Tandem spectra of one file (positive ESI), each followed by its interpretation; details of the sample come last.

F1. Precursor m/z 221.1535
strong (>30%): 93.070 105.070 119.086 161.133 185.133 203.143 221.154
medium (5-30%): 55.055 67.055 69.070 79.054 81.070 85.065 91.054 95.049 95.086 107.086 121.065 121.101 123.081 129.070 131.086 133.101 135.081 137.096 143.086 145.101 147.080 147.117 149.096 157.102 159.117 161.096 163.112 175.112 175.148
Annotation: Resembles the [M+H-H2O]+ spectrum of Walleminone (C=C1CC(O)C(O)C(C)C(=O)CC2C1CC2(C)C, m/z 235.1693); the precursor differs by -CH2. Ion formula C14H21O2+. The link is tentative. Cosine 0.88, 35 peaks. Observed at 3.6 min.
Peaks:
  221.154 = precursor
  203.143 = C14H19O+ loss of H2O
  185.133 = C14H17+ loss of 2 H2O
  175.148 = C13H19+ loss of CH2O2
  175.112 = C12H15O+ loss of C2H6O
  163.112 = C11H15O+ loss of C3H6O
  161.133 = C12H17+ loss of C2H4O2
  161.096 = C11H13O+ loss of C3H8O
  159.117 = C12H15+ loss of C2H6O2
  157.102 = C12H13+ loss of C2H8O2
  149.096 = C10H13O+ loss of C4H8O
  147.080 = C10H11O+ loss of C4H10O
  145.101 = C11H13+ loss of C3H8O2
  143.086 = C11H11+ loss of C3H10O2
  137.096 = C9H13O+ loss of C5H8O
  135.081 = C9H11O+ loss of C5H10O
  131.086 = C10H11+ loss of C4H10O2
  123.081 = C8H11O+ loss of C6H10O
  121.065 = C8H9O+
  119.086 = C9H11+
  107.086 = C8H11+
  105.070 = C8H9+
  95.086 = C7H11+
  95.049 = C6H7O+
  93.070 = C7H9+
  91.054 = C7H7+
  81.070 = C6H9+
  79.054 = C6H7+
  69.070 = C5H9+
  67.055 = C5H7+
  55.055 = C4H7+

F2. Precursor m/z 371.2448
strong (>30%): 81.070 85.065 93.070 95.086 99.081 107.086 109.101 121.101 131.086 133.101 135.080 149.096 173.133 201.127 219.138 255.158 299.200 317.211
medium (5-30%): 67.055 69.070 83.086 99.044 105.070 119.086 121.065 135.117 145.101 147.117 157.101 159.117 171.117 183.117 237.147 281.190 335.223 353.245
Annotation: C20H35O6+; most likely C20H34O6 as [M+H]+. No structure assigned. Confidence 0.82. Observed at 3.6 min.
Peaks:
  335.223 = C20H31O4+ loss of 2 H2O
  317.211 = C20H29O3+ loss of 3 H2O
  299.200 = C20H27O2+ loss of H8O4
  281.190 = C20H25O+ loss of H10O5
  255.158 = C14H23O4+
  201.127 = C14H17O+
  183.117 = C14H15+
  173.133 = C13H17+
  171.117 = C13H15+
  159.117 = C12H15+
  157.101 = C12H13+
  149.096 = C10H13O+
  145.101 = C11H13+
  135.080 = C9H11O+
  131.086 = C10H11+
  121.065 = C8H9O+
  119.086 = C9H11+
  109.101 = C8H13+
  107.086 = C8H11+
  105.070 = C8H9+
  99.081 = C6H11O+
  99.044 = C5H7O2+
  95.086 = C7H11+
  93.070 = C7H9+
  85.065 = C5H9O+
  83.086 = C6H11+
  81.070 = C6H9+
  69.070 = C5H9+
  67.055 = C5H7+

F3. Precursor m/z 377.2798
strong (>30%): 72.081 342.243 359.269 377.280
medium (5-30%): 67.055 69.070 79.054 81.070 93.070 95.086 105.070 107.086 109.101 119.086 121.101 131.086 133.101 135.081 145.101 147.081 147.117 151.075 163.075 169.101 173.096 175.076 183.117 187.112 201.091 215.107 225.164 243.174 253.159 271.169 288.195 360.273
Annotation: C22H37N2O3+; most likely C22H36N2O3 as [M+H]+. No structure assigned. Confidence 0.94. Observed at 3.7 min.
Peaks:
  377.280 = precursor
  359.269 = C22H35N2O2+ loss of H2O
  342.243 = C22H32NO2+ loss of H2O + NH3
  288.195 = C18H26NO2+ loss of C4H11NO
  243.174 = C17H23O+
  201.091 = C13H13O2+
  187.112 = C13H15O+
  183.117 = C14H15+
  175.076 = C11H11O2+
  173.096 = C12H13O+
  169.101 = C13H13+
  163.075 = C10H11O2+
  151.075 = C9H11O2+
  147.081 = C10H11O+
  145.101 = C11H13+
  135.081 = C9H11O+
  131.086 = C10H11+
  119.086 = C9H11+
  109.101 = C8H13+
  107.086 = C8H11+
  105.070 = C8H9+
  95.086 = C7H11+
  93.070 = C7H9+
  81.070 = C6H9+
  79.054 = C6H7+
  72.081 = C4H10N+
  69.070 = C5H9+
  67.055 = C5H7+

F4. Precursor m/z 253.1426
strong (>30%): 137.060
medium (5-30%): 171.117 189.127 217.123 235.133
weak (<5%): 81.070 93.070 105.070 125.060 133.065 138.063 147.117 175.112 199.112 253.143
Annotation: Composition C14H21O4+; not identified further. Confidence 1.00. Observed at 3.5 min.
Peaks:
  253.143 = precursor
  235.133 = C14H19O3+ loss of H2O
  217.123 = C14H17O2+ loss of 2 H2O
  189.127 = C13H17O+ loss of CH2O2 + H2O
  171.117 = C13H15+ loss of CH6O4
  137.060 = C8H9O2+

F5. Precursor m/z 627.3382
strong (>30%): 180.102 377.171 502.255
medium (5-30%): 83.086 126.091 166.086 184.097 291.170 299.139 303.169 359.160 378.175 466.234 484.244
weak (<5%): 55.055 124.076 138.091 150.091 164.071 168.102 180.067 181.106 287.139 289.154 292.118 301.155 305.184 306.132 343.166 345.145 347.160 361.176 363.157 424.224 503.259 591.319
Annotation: C33H47N4O8+; most likely C33H46N4O8 as [M+H]+. No structure assigned. Class: Tetrapyrroles and derivatives. Confidence 0.97. Observed at 3.6 min.
Peaks:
  591.319 = C33H43N4O6+ loss of 2 H2O
  502.255 = C26H36N3O7+
  484.244 = C26H34N3O6+
  466.234 = C26H32N3O5+
  377.171 = C19H25N2O6+
  359.160 = C19H23N2O5+
  347.160 = C18H23N2O5+
  303.169 = C17H23N2O3+
  301.155 = C17H21N2O3+
  299.139 = C17H19N2O3+
  291.170 = C16H23N2O3+
  184.097 = C9H14NO3+
  180.102 = C10H14NO2+
  166.086 = C9H12NO2+
  126.091 = C7H12NO+
  83.086 = C6H11+

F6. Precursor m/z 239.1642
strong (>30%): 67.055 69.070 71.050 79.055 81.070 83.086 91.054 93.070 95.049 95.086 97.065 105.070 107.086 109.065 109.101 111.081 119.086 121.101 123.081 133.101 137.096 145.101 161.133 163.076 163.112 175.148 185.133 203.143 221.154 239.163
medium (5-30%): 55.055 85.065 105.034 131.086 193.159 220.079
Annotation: Composition C14H23O3+; not identified further. Confidence 0.99. Observed at 3.8 min.
Peaks:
  239.163 = precursor
  221.154 = C14H21O2+ loss of H2O
  203.143 = C14H19O+ loss of 2 H2O
  193.159 = C13H21O+ loss of CH2O2
  185.133 = C14H17+ loss of 3 H2O
  175.148 = C13H19+ loss of CH2O2 + H2O
  163.112 = C11H15O+ loss of C3H8O2
  161.133 = C12H17+ loss of C2H6O3
  145.101 = C11H13+ loss of C3H10O3
  137.096 = C9H13O+
  131.086 = C10H11+
  123.081 = C8H11O+
  119.086 = C9H11+
  111.081 = C7H11O+
  109.101 = C8H13+
  109.065 = C7H9O+
  107.086 = C8H11+
  105.070 = C8H9+
  105.034 = C7H5O+
  97.065 = C6H9O+
  95.086 = C7H11+
  95.049 = C6H7O+
  93.070 = C7H9+
  91.054 = C7H7+
  85.065 = C5H9O+
  83.086 = C6H11+
  81.070 = C6H9+
  79.055 = C6H7+
  71.050 = C4H7O+
  69.070 = C5H9+
  67.055 = C5H7+
  55.055 = C4H7+

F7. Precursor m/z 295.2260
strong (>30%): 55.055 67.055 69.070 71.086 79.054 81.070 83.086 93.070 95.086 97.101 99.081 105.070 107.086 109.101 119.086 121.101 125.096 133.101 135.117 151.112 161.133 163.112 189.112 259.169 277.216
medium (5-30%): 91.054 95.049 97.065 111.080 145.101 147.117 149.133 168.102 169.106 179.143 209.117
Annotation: Composition C18H31O3+; not identified further. Confidence 1.00. Observed at 3.7 min.
Peaks:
  277.216 = C18H29O2+ loss of H2O
  209.117 = C12H17O3+ loss of C6H14
  179.143 = C12H19O+
  163.112 = C11H15O+
  161.133 = C12H17+
  151.112 = C10H15O+
  149.133 = C11H17+
  145.101 = C11H13+
  125.096 = C8H13O+
  119.086 = C9H11+
  111.080 = C7H11O+
  109.101 = C8H13+
  107.086 = C8H11+
  105.070 = C8H9+
  99.081 = C6H11O+
  97.101 = C7H13+
  97.065 = C6H9O+
  95.086 = C7H11+
  95.049 = C6H7O+
  93.070 = C7H9+
  91.054 = C7H7+
  83.086 = C6H11+
  81.070 = C6H9+
  79.054 = C6H7+
  71.086 = C5H11+
  69.070 = C5H9+
  67.055 = C5H7+
  55.055 = C4H7+

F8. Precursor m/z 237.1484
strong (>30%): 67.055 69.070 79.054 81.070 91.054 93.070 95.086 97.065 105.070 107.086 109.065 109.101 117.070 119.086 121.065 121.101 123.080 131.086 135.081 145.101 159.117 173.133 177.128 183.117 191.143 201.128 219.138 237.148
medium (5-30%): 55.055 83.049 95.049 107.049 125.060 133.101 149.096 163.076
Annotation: Composition C14H21O3+; not identified further. Confidence 1.00. May be an in-source fragment of F2. Observed at 3.6 min.
Peaks:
  237.148 = precursor
  219.138 = C14H19O2+ loss of H2O
  201.128 = C14H17O+ loss of 2 H2O
  191.143 = C13H19O+ loss of CH2O2
  183.117 = C14H15+ loss of 3 H2O
  177.128 = C12H17O+ loss of C2H4O2
  173.133 = C13H17+ loss of CH2O2 + H2O
  163.076 = C10H11O2+ loss of C4H10O
  159.117 = C12H15+ loss of C2H6O3
  149.096 = C10H13O+ loss of C4H8O2
  145.101 = C11H13+ loss of C3H8O3
  135.081 = C9H11O+
  131.086 = C10H11+
  125.060 = C7H9O2+
  123.080 = C8H11O+
  121.065 = C8H9O+
  119.086 = C9H11+
  117.070 = C9H9+
  109.101 = C8H13+
  109.065 = C7H9O+
  107.086 = C8H11+
  107.049 = C7H7O+
  105.070 = C8H9+
  97.065 = C6H9O+
  95.086 = C7H11+
  95.049 = C6H7O+
  93.070 = C7H9+
  91.054 = C7H7+
  83.049 = C5H7O+
  81.070 = C6H9+
  79.054 = C6H7+
  69.070 = C5H9+
  67.055 = C5H7+
  55.055 = C4H7+

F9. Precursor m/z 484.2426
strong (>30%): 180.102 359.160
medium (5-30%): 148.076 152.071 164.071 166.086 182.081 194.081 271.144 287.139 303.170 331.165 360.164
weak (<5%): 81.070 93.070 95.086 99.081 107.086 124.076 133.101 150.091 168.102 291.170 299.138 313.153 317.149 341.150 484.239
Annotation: C26H34N3O6+; most likely C26H33N3O6 as [M+H]+. No structure assigned. Class: Tetrapyrroles and derivatives. Confidence 0.92. Observed at 3.6 min.
Peaks:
  484.239 = precursor
  359.160 = C19H23N2O5+
  331.165 = C18H23N2O4+
  303.170 = C17H23N2O3+
  287.139 = C16H19N2O3+
  271.144 = C16H19N2O2+
  194.081 = C10H12NO3+
  182.081 = C9H12NO3+
  180.102 = C10H14NO2+
  166.086 = C9H12NO2+
  164.071 = C9H10NO2+
  152.071 = C8H10NO2+
  148.076 = C9H10NO+
  124.076 = C7H10NO+
  81.070 = C6H9+

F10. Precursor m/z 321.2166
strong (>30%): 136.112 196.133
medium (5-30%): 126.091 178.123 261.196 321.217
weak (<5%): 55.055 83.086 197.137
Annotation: Ion formula probably C18H29N2O3+. Confidence 0.81. Observed at 3.7 min.
Peaks:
  321.217 = precursor
  261.196 = C16H25N2O+ loss of C2H4O2
  196.133 = C11H18NO2+
  178.123 = C11H16NO+
  136.112 = C9H14N+
  126.091 = C7H12NO+
  83.086 = C6H11+

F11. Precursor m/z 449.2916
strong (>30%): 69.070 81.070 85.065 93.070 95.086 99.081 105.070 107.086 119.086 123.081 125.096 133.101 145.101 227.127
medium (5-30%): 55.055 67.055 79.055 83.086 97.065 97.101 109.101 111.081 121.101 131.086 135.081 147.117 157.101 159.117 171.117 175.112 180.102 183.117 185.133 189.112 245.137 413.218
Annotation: Composition C26H41O6+; not identified further. Confidence 1.00. Observed at 3.7 min.
Peaks:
  227.127 = C12H19O4+
  189.112 = C9H17O4+
  185.133 = C14H17+
  183.117 = C14H15+
  175.112 = C12H15O+
  171.117 = C13H15+
  159.117 = C12H15+
  157.101 = C12H13+
  145.101 = C11H13+
  135.081 = C9H11O+
  131.086 = C10H11+
  125.096 = C8H13O+
  123.081 = C8H11O+
  119.086 = C9H11+
  111.081 = C7H11O+
  109.101 = C8H13+
  107.086 = C8H11+
  105.070 = C8H9+
  99.081 = C6H11O+
  97.101 = C7H13+
  97.065 = C6H9O+
  95.086 = C7H11+
  93.070 = C7H9+
  85.065 = C5H9O+
  83.086 = C6H11+
  81.070 = C6H9+
  79.055 = C6H7+
  69.070 = C5H9+
  67.055 = C5H7+
  55.055 = C4H7+

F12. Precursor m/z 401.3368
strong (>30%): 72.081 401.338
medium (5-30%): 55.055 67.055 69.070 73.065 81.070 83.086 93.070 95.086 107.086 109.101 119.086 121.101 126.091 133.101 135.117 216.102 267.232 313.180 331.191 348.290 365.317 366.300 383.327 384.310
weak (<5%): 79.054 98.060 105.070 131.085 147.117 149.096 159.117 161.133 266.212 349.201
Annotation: C22H45N2O4+; most likely C22H44N2O4 as [M+H]+. No structure assigned. Confidence 0.92. Observed at 3.6 min.
Peaks:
  401.338 = precursor
  384.310 = C22H42NO4+ loss of NH3
  383.327 = C22H43N2O3+ loss of H2O
  366.300 = C22H40NO3+ loss of H2O + NH3
  365.317 = C22H41N2O2+ loss of 2 H2O
  348.290 = C22H38NO2+ loss of 2 H2O + NH3
  267.232 = C17H31O2+
  161.133 = C12H17+
  159.117 = C12H15+
  149.096 = C10H13O+
  131.085 = C10H11+
  126.091 = C7H12NO+
  119.086 = C9H11+
  109.101 = C8H13+
  107.086 = C8H11+
  105.070 = C8H9+
  98.060 = C5H8NO+
  95.086 = C7H11+
  93.070 = C7H9+
  83.086 = C6H11+
  81.070 = C6H9+
  79.054 = C6H7+
  73.065 = C4H9O+
  72.081 = C4H10N+
  69.070 = C5H9+
  67.055 = C5H7+
  55.055 = C4H7+

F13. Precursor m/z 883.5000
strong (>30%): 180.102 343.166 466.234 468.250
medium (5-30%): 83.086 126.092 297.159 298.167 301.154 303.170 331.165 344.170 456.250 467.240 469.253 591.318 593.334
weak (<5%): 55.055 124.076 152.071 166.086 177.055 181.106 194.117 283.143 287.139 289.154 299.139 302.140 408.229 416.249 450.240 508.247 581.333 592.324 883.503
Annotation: Unassigned. Observed at 3.8 min.

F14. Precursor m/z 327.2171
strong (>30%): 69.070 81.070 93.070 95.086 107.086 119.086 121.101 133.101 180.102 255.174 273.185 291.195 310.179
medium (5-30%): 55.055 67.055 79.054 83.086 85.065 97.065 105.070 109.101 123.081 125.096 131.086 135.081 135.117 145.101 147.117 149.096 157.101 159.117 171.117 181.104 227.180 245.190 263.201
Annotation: Composition C18H31O5+; not identified further. Confidence 1.00. Observed at 3.8 min.
Peaks:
  291.195 = C18H27O3+ loss of 2 H2O
  273.185 = C18H25O2+ loss of 3 H2O
  263.201 = C17H27O2+ loss of CH2O2 + H2O
  255.174 = C18H23O+ loss of H8O4
  245.190 = C17H25O+ loss of CH6O4
  227.180 = C17H23+
  171.117 = C13H15+
  159.117 = C12H15+
  157.101 = C12H13+
  149.096 = C10H13O+
  145.101 = C11H13+
  135.081 = C9H11O+
  131.086 = C10H11+
  125.096 = C8H13O+
  123.081 = C8H11O+
  119.086 = C9H11+
  109.101 = C8H13+
  107.086 = C8H11+
  105.070 = C8H9+
  97.065 = C6H9O+
  95.086 = C7H11+
  93.070 = C7H9+
  85.065 = C5H9O+
  83.086 = C6H11+
  81.070 = C6H9+
  79.054 = C6H7+
  69.070 = C5H9+
  67.055 = C5H7+
  55.055 = C4H7+

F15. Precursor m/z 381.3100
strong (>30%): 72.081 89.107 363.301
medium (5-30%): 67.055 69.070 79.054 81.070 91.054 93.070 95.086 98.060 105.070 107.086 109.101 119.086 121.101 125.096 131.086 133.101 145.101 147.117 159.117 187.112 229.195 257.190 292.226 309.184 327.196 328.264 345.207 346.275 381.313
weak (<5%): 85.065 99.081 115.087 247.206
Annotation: C22H41N2O3+; most likely C22H40N2O3 as [M+H]+. No structure assigned. Confidence 0.80. Observed at 3.5 min.
Peaks:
  381.313 = precursor
  363.301 = C22H39N2O2+ loss of H2O
  346.275 = C22H36NO2+ loss of H2O + NH3
  328.264 = C22H34NO+ loss of 2 H2O + NH3
  292.226 = C18H30NO2+ loss of C4H11NO
  247.206 = C17H27O+
  187.112 = C13H15O+
  159.117 = C12H15+
  145.101 = C11H13+
  131.086 = C10H11+
  125.096 = C8H13O+
  119.086 = C9H11+
  115.087 = C5H11N2O+
  109.101 = C8H13+
  107.086 = C8H11+
  105.070 = C8H9+
  99.081 = C6H11O+
  98.060 = C5H8NO+
  95.086 = C7H11+
  93.070 = C7H9+
  91.054 = C7H7+
  89.107 = C4H13N2+
  85.065 = C5H9O+
  81.070 = C6H9+
  79.054 = C6H7+
  72.081 = C4H10N+
  69.070 = C5H9+
  67.055 = C5H7+
Candidates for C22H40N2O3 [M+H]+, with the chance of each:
  CCCCCC(O)C=CC1CCC(=O)C1CCCCC(=O)NCCCCN (in silico) (0.11)
  something else (0.89)

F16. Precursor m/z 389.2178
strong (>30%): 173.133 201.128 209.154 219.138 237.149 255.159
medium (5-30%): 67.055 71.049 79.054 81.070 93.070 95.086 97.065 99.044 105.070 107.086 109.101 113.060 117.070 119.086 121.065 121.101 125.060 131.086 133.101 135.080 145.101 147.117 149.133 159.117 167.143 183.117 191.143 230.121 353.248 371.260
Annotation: C19H33O8+; most likely C19H32O8 as [M+H]+. No structure assigned. Confidence 0.97. Observed at 3.6 min.
Peaks:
  255.159 = C14H23O4+
  237.149 = C14H21O3+
  209.154 = C13H21O2+
  201.128 = C14H17O+
  191.143 = C13H19O+
  183.117 = C14H15+
  173.133 = C13H17+
  167.143 = C11H19O+
  159.117 = C12H15+
  149.133 = C11H17+
  145.101 = C11H13+
  135.080 = C9H11O+
  131.086 = C10H11+
  125.060 = C7H9O2+
  121.065 = C8H9O+
  119.086 = C9H11+
  117.070 = C9H9+
  113.060 = C6H9O2+
  109.101 = C8H13+
  107.086 = C8H11+
  105.070 = C8H9+
  99.044 = C5H7O2+
  97.065 = C6H9O+
  95.086 = C7H11+
  93.070 = C7H9+
  81.070 = C6H9+
  79.054 = C6H7+
  71.049 = C4H7O+
  67.055 = C5H7+

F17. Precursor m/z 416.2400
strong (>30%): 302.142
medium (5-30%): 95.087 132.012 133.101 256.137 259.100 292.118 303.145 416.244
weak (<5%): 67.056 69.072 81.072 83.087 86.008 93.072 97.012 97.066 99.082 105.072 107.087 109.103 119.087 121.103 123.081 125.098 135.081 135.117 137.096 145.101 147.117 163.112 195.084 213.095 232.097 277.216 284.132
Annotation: Unknown. Observed at 3.8 min.

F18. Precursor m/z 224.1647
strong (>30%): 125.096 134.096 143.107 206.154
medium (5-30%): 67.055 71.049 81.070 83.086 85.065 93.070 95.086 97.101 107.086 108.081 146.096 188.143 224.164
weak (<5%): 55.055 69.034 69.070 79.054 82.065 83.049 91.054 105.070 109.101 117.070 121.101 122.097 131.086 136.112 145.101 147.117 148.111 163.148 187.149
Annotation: Composition C13H22NO2+; not identified further. Confidence 1.00. Observed at 3.7 min.
Peaks:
  224.164 = precursor
  206.154 = C13H20NO+ loss of H2O
  188.143 = C13H18N+ loss of 2 H2O
  146.096 = C10H12N+ loss of C3H10O2
  143.107 = C8H15O2+ loss of C5H7N
  134.096 = C9H12N+ loss of C4H10O2
  125.096 = C8H13O+ loss of C5H9NO
  122.097 = C8H12N+
  109.101 = C8H13+
  108.081 = C7H10N+
  107.086 = C8H11+
  97.101 = C7H13+
  95.086 = C7H11+
  93.070 = C7H9+
  85.065 = C5H9O+
  83.086 = C6H11+
  81.070 = C6H9+
  71.049 = C4H7O+
  67.055 = C5H7+

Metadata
MS platform: Q Exactive
Run type: blank
Method: C18 positive ESI, Q Exactive
Title: Amerindians UrbanizationGradient
